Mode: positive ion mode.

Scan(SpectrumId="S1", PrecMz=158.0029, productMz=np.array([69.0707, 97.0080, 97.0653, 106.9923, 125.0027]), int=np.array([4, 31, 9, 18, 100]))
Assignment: No annotation. Eluted at 8.9 min.

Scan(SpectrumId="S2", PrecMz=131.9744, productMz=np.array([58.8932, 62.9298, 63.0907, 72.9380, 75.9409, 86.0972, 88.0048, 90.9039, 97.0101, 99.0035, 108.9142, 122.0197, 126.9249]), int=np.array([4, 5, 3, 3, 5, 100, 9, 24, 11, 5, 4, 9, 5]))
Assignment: Unassigned. Eluted at 8.3 min.

Scan(SpectrumId="S3", PrecMz=241.1547, Z="1+", productMz=np.array([69.0707, 74.0801, 82.0659, 86.0972, 100.0763, 109.1212, 127.0866, 128.0711, 138.1282, 139.0867, 167.1540, 177.1382, 195.1493, 241.1544]), int=np.array([2, 2, 32, 3, 4, 2, 10, 11, 2, 8, 14, 4, 100, 51]), ann=["", "", "C5H8N+", "", "", "", "C6H11N2O+", "C6H10NO2+", "", "C7H11N2O+", "C10H19N2+ (C2H2O3 lost)", "", "C11H19N2O+ (CH2O2 lost)", "precursor"])
Assignment: Ion C12H21N2O3+, likely [M+H]+ of C12H20N2O3; structure open. Confidence 0.95. Eluted at 8.4 min.
Structure candidates for C12H20N2O3 [M+H]+, most likely first: 13% CCC(C)C(NC(=O)C1=NCCCC1)C(=O)O (in silico) | 5% CC(C)CC(NC(=O)C1=NCCCC1)C(=O)O (in silico) | 3% CCC(C)C(NC(=O)C(C)=C1CNC1)C(=O)O | 79% other

Scan(SpectrumId="S4", PrecMz=171.1492, Z="1+", productMz=np.array([55.0553, 69.0708, 72.0453, 83.0863, 89.0716, 97.0654, 135.1167, 171.1494]), int=np.array([7, 9, 39, 11, 45, 8, 8, 100]), ann=["C4H7+", "C5H9+", "C3H6NO+ (C6H13N lost)", "C6H11+ (C3H8N2O lost)", "C3H9N2O+ (C6H10 lost)", "C6H9O+ (C3H10N2 lost)", "", "precursor"])
Assignment: Ion C9H19N2O+, likely [M+H]+ of C9H18N2O; structure open. Confidence 0.91. Eluted at 7.9 min.
Structure candidates for C9H18N2O [M+H]+, most likely first: 49% 3-Cyclohexyl-1,1-dimethylurea, CN(C)C(=O)NC1CCCCC1 | 51% other

Scan(SpectrumId="S5", PrecMz=116.0709, Z="1+", productMz=np.array([53.9176, 70.0660, 74.9384, 88.0764, 92.9487, 93.0373, 110.9590, 111.0595, 116.0710]), int=np.array([4, 100, 32, 7, 31, 13, 20, 5, 29]), ann=["", "C4H8N+ pyrrolinium (proline/pyrrolidine immonium)", "", "C4H10NO+ (CO lost)", "", "", "", "", "precursor"])
Assignment: Proline, O=C(O)C1CCCN1; C5H9NO2, [M+H]+. No standard was run. Likely class: Carboxylic acids and derivatives. Confidence 0.97. Eluted at 8.1 min.
Structure candidates for C5H9NO2 [M+H]+, most likely first: 97% Proline, O=C(O)C1CCCN1 | 3% other

Scan(SpectrumId="S6", PrecMz=288.1919, Z="1+", productMz=np.array([72.0816, 86.0969, 110.0721, 129.1025, 132.1021, 157.0973]), int=np.array([57, 31, 5, 100, 18, 15]), ann=["C4H10N+", "C5H12N+", "C5H8N3+", "C6H13N2O+", "C6H14NO2+", "C7H13N2O2+"])
Assignment: Ion C13H26N3O4+, likely [M+H]+ of C13H25N3O4; structure open. Likely class: Carboxylic acids and derivatives. Confidence 0.99. Eluted at 7.7 min.
Structure candidates for C13H25N3O4 [M+H]+, most likely first: 32% Gly-Val-Leu, CC(C)CC(NC(=O)C(NC(=O)CN)C(C)C)C(=O)O | 7% Gly-Val-Ile, CCC(C)C(NC(=O)C(NC(=O)CN)C(C)C)C(=O)O | 61% other

Scan(SpectrumId="S7", PrecMz=259.1653, Z="1+", productMz=np.array([82.0659, 84.0816, 86.0971, 127.0866, 128.0708, 139.0869, 156.1386, 167.1544, 177.1391, 195.1494, 241.1545, 259.1644]), int=np.array([23, 7, 6, 7, 10, 6, 15, 15, 4, 100, 73, 3]), ann=["C5H8N+", "C5H10N+", "C5H12N+", "C6H11N2O+", "C6H10NO2+", "C7H11N2O+", "C9H18NO+", "C10H19N2+ (C2H4O4 lost)", "", "C11H19N2O+ (CH2O2 + H2O lost)", "", "precursor"])
Assignment: Ion C12H23N2O4+, likely [M+H]+ of C12H22N2O4; structure open. Likely class: Carboxylic acids and derivatives. Confidence 0.94. Eluted at 8.7 min.

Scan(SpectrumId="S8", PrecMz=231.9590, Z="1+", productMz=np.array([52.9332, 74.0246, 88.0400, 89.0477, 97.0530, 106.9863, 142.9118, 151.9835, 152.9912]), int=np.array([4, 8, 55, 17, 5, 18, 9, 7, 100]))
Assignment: Not annotated. Eluted at 7.9 min.

Scan(SpectrumId="S9", PrecMz=302.2075, Z="1+", productMz=np.array([70.0659, 72.0816, 86.0971, 92.0107, 107.1078, 132.1020, 143.1179, 157.1338, 170.9201, 171.1127, 185.1284, 189.1230, 231.1715]), int=np.array([8, 93, 41, 2, 2, 9, 100, 17, 3, 33, 5, 3, 6]), ann=["C4H8N+", "C4H10N+", "C5H12N+", "", "", "C6H14NO2+", "C7H15N2O+", "C8H17N2O+", "", "C8H15N2O2+", "C9H17N2O2+", "", "C11H23N2O3+ (C3H5NO lost)"])
Assignment: Ion C14H28N3O4+, likely [M+H]+ of C14H27N3O4; structure open. Confidence 1.00. Eluted at 8.2 min.
Structure candidates for C14H27N3O4 [M+H]+, most likely first: 18% Ala-Val-Ile, CCC(C)C(NC(=O)C(NC(=O)C(C)N)C(C)C)C(=O)O | 12% Ala-Val-Leu, CC(C)CC(NC(=O)C(NC(=O)C(C)N)C(C)C)C(=O)O | 70% other

Scan(SpectrumId="S10", PrecMz=241.1547, Z="1+", productMz=np.array([54.0348, 69.0706, 82.0659, 86.0971, 98.0444, 100.0762, 127.0867, 128.0708, 138.1278, 139.0869, 167.1544, 170.8524, 177.1386, 195.1493, 241.1545]), int=np.array([1, 2, 29, 4, 1, 4, 11, 8, 3, 7, 11, 1, 4, 100, 58]), ann=["", "", "C5H8N+", "C5H12N+", "", "C5H10NO+", "C6H11N2O+", "C6H10NO2+", "", "C7H11N2O+", "C10H19N2+ (C2H2O3 lost)", "", "C11H17N2+ (CH2O2 + H2O lost)", "C11H19N2O+ (CH2O2 lost)", "precursor"])
Assignment: Ion C12H21N2O3+, likely [M+H]+ of C12H20N2O3; structure open. Likely class: Carboxylic acids and derivatives. Confidence 0.95. Eluted at 8.5 min.
Structure candidates for C12H20N2O3 [M+H]+, most likely first: 13% CCC(C)C(NC(=O)C1=NCCCC1)C(=O)O (in silico) | 5% CC(C)CC(NC(=O)C1=NCCCC1)C(=O)O (in silico) | 3% CCC(C)C(NC(=O)C(C)=C1CNC1)C(=O)O | 79% other

Scan(SpectrumId="S11", PrecMz=115.0758, Z="1+", productMz=np.array([55.0188, 55.0553, 55.9354, 69.0708, 72.9380, 73.0656, 73.9382, 87.0448, 87.0563, 90.9482, 91.9490, 97.0654, 108.9588, 109.9593, 115.0757]), int=np.array([3, 4, 10, 100, 3, 38, 3, 2, 3, 2, 4, 24, 4, 2, 14]), ann=["", "C4H7+ (C2H4O2 lost)", "", "C5H9+ (CH2O2 lost)", "", "C4H9O+ (C2H2O lost)", "", "", "", "", "", "C6H9O+ (H2O lost)", "", "", "precursor"])
Assignment: Ion C6H11O2+, likely [M+H]+ of C6H10O2; structure open. Likely class: Lactones. Confidence 0.98. Eluted at 8.0 min.
Structure candidates for C6H10O2 [M+H]+, most likely first: 35% Caprolactone, O=C1CCCCCO1 | 65% other

Scan(SpectrumId="S12", PrecMz=172.0970, Z="1+", productMz=np.array([59.0192, 61.9858, 84.0815, 113.0534, 125.9613, 126.0916, 130.0864, 148.9772, 151.9193]), int=np.array([4, 5, 10, 6, 12, 100, 11, 18, 6]), ann=["", "", "C5H10N+ (C3H4O3 lost)", "", "", "C7H12NO+ (CH2O2 lost)", "C6H12NO2+ (C2H2O lost)", "", ""])
Assignment: Ion C8H14NO3+, likely [M+H]+ of C8H13NO3; structure open. Confidence 0.93. Eluted at 8.5 min.

Scan(SpectrumId="S13", PrecMz=241.1547, Z="1+", productMz=np.array([54.0347, 69.0707, 82.0658, 86.0970, 100.0763, 109.0764, 127.0868, 128.0707, 138.1276, 139.0866, 167.1544, 177.1390, 195.1492, 241.1546]), int=np.array([2, 3, 28, 5, 3, 1, 10, 10, 3, 6, 10, 4, 100, 60]), ann=["", "", "C5H8N+", "C5H12N+", "", "", "C6H11N2O+", "C6H10NO2+", "", "C7H11N2O+", "C10H19N2+ (C2H2O3 lost)", "", "C11H19N2O+ (CH2O2 lost)", "precursor"])
Assignment: Ion C12H21N2O3+, likely [M+H]+ of C12H20N2O3; structure open. Likely class: Carboxylic acids and derivatives. Confidence 0.95. Eluted at 8.7 min.
Structure candidates for C12H20N2O3 [M+H]+, most likely first: 13% CCC(C)C(NC(=O)C1=NCCCC1)C(=O)O (in silico) | 5% CC(C)CC(NC(=O)C1=NCCCC1)C(=O)O (in silico) | 3% CCC(C)C(NC(=O)C(C)=C1CNC1)C(=O)O | 79% other

Scan(SpectrumId="S14", PrecMz=115.0758, Z="1+", productMz=np.array([55.0553, 55.9354, 57.0344, 59.0501, 59.9138, 69.0707, 70.0660, 72.9379, 73.0656, 73.9383, 87.0561, 90.9481, 91.9487, 97.0654, 108.9591, 109.9592, 115.0758]), int=np.array([2, 15, 4, 11, 1, 100, 2, 2, 6, 3, 3, 4, 3, 7, 3, 3, 30]), ann=["", "", "C3H5O+ (C3H6O lost)", "C3H7O+ (C3H4O lost)", "", "C5H9+ (CH2O2 lost)", "", "", "C4H9O+ (C2H2O lost)", "", "", "", "", "C6H9O+ (H2O lost)", "", "", "precursor"])
Assignment: Ion C6H11O2+, likely [M+H]+ of C6H10O2; structure open. Likely class: Lactones. Confidence 0.98. Eluted at 7.7 min.
Structure candidates for C6H10O2 [M+H]+, most likely first: 35% Caprolactone, O=C1CCCCCO1 | 65% other

Scan(SpectrumId="S15", PrecMz=259.1655, Z="1+", productMz=np.array([82.0659, 86.0970, 91.0598, 127.0869, 133.9378, 167.1542, 170.9151, 195.1492, 241.1549]), int=np.array([23, 10, 6, 10, 6, 11, 8, 100, 74]), ann=["C5H8N+", "C5H12N+", "", "C6H11N2O+", "", "C10H19N2+ (C2H4O4 lost)", "", "C11H19N2O+ (CH2O2 + H2O lost)", "C12H21N2O3+ (H2O lost)"])
Assignment: Ion C12H23N2O4+, likely [M+H]+ of C12H22N2O4; structure open. Likely class: Carboxylic acids and derivatives. Confidence 0.93. Eluted at 8.5 min.

Scan(SpectrumId="S16", PrecMz=115.0758, Z="1+", productMz=np.array([55.0552, 55.9354, 69.0708, 72.9381, 73.0655, 73.9384, 87.0561, 90.9485, 97.0655, 108.9586, 115.0756]), int=np.array([7, 29, 100, 5, 15, 6, 4, 7, 12, 7, 9]), ann=["C4H7+ (C2H4O2 lost)", "", "C5H9+ (CH2O2 lost)", "", "C4H9O+ (C2H2O lost)", "", "", "", "C6H9O+ (H2O lost)", "", "precursor"])
Assignment: Ion C6H11O2+, likely [M+H]+ of C6H10O2; structure open. Likely class: Lactones. Confidence 0.98. Eluted at 8.4 min.
Structure candidates for C6H10O2 [M+H]+, most likely first: 35% Caprolactone, O=C1CCCCCO1 | 65% other

Scan(SpectrumId="S17", PrecMz=116.0708, Z="1+", productMz=np.array([70.0661, 74.9384, 88.0765, 92.9487, 93.0373, 110.9590, 116.0708]), int=np.array([100, 25, 9, 27, 17, 13, 36]), ann=["C4H8N+ (CH2O2 lost)", "", "C4H10NO+ (CO lost)", "", "", "", "precursor"])
Assignment: Ion C5H10NO2+, likely [M+H]+ of C5H9NO2; structure open. Confidence 0.94. Eluted at 7.8 min.
Structure candidates for C5H9NO2 [M+H]+, most likely first: 39% Proline, O=C(O)C1CCCN1 | 61% other

Scan(SpectrumId="S18", PrecMz=302.2076, Z="1+", productMz=np.array([52.0215, 72.0816, 86.0971, 132.1020, 141.0320, 143.1179, 171.1131, 205.2042, 224.7890, 270.2929]), int=np.array([5, 100, 20, 10, 6, 89, 32, 7, 6, 6]), ann=["", "C4H10N+", "C5H12N+", "C6H14NO2+", "", "C7H15N2O+", "C8H15N2O2+", "", "", ""])
Assignment: Ion C14H28N3O4+, likely [M+H]+ of C14H27N3O4; structure open. Confidence 0.97. Eluted at 8.0 min.
Structure candidates for C14H27N3O4 [M+H]+, most likely first: 17% Ala-Val-Ile, CCC(C)C(NC(=O)C(NC(=O)C(C)N)C(C)C)C(=O)O | 12% Ala-Val-Leu, CC(C)CC(NC(=O)C(NC(=O)C(C)N)C(C)C)C(=O)O | 71% other

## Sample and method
MS platform: Q Exactive
Method: iterative inclusion list acquisition
Material: sewage sludge
Dataset: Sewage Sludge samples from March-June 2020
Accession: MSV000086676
